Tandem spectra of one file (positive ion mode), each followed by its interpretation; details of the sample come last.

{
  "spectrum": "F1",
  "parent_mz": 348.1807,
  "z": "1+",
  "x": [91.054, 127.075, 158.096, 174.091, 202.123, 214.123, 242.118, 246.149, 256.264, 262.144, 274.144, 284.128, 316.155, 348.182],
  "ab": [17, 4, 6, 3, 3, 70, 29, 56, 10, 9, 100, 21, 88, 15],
  "label": ["C7H7+", "", "C11H12N+", "", "", "C14H16NO+", "C15H16NO2+", "C15H20NO2+", "", "C15H20NO3+ (loss of C4H6O2)", "C16H20NO3+ (loss of C3H6O2)", "C17H18NO3+ (loss of C2H8O2)", "C18H22NO4+ (loss of CH4O)", "precursor"]
}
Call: Ion C19H26NO5+, likely [M+H]+ of C19H25NO5; structure open. Eluted at 538 s.

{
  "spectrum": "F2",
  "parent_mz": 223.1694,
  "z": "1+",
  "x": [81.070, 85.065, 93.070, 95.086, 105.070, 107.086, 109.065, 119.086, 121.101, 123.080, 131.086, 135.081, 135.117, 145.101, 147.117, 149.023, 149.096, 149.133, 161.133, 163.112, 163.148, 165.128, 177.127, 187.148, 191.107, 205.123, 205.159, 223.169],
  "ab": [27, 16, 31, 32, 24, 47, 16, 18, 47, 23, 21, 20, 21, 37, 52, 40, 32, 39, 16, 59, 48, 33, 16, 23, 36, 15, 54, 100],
  "label": ["C6H9+", "C5H9O+", "C7H9+", "C7H11+", "C8H9+", "C8H11+", "C7H9O+", "C9H11+", "C9H13+", "C8H11O+", "", "C9H11O+ (loss of C5H12O)", "C10H15+ (loss of C4H8O2)", "C11H13+ (loss of C3H10O2)", "C11H15+ (loss of C3H8O2)", "", "C10H13O+ (loss of C4H10O)", "C11H17+ (loss of C3H6O2)", "C12H17+ (loss of C2H6O2)", "C11H15O+ (loss of C3H8O)", "C12H19+ (loss of C2H4O2)", "C11H17O+ (loss of C3H6O)", "C12H17O+ (loss of C2H6O)", "C14H19+ (loss of 2 H2O)", "", "", "C14H21O+ (loss of H2O)", "precursor"]
}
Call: The ion is C14H23O2+. Eluted at 538 s.

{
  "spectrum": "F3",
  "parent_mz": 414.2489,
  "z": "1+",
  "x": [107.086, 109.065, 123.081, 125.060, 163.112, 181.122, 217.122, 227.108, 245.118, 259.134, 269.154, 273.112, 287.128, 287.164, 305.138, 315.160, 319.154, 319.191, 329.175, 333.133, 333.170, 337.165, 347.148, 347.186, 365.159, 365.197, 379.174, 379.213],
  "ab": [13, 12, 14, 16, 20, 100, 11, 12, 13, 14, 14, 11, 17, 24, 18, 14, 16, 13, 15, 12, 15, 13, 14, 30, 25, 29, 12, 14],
  "label": ["C8H11+", "C7H9O+", "C8H11O+", "C7H9O2+", "C11H15O+", "C11H17O2+", "C14H17O2+", "C15H15O2+", "", "", "C18H21O2+", "", "", "C18H23O3+", "", "C19H23O4+ (loss of C2H13NO3)", "C18H23O5+ (loss of C3H13NO2)", "C19H27O4+ (loss of C2H9NO3)", "C20H25O4+ (loss of CH11NO3)", "", "C19H25O5+ (loss of C2H11NO2)", "C18H25O6+ (loss of C3H11NO)", "", "C20H27O5+ (loss of CH9NO2)", "", "", "", "C21H31O6+ (loss of H2O + NH3)"]
}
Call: Ion C21H36NO7+, likely [M+NH4]+ of C21H32O7; structure open. Eluted at 538 s.

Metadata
MS platform: Q Exactive
Preparation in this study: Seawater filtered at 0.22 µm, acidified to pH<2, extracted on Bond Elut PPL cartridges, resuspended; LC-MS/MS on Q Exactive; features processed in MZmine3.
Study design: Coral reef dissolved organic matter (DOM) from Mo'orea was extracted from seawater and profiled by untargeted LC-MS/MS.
Run type: standard
Method: Q Exactive LC-MS/MS, PPL extract
Project: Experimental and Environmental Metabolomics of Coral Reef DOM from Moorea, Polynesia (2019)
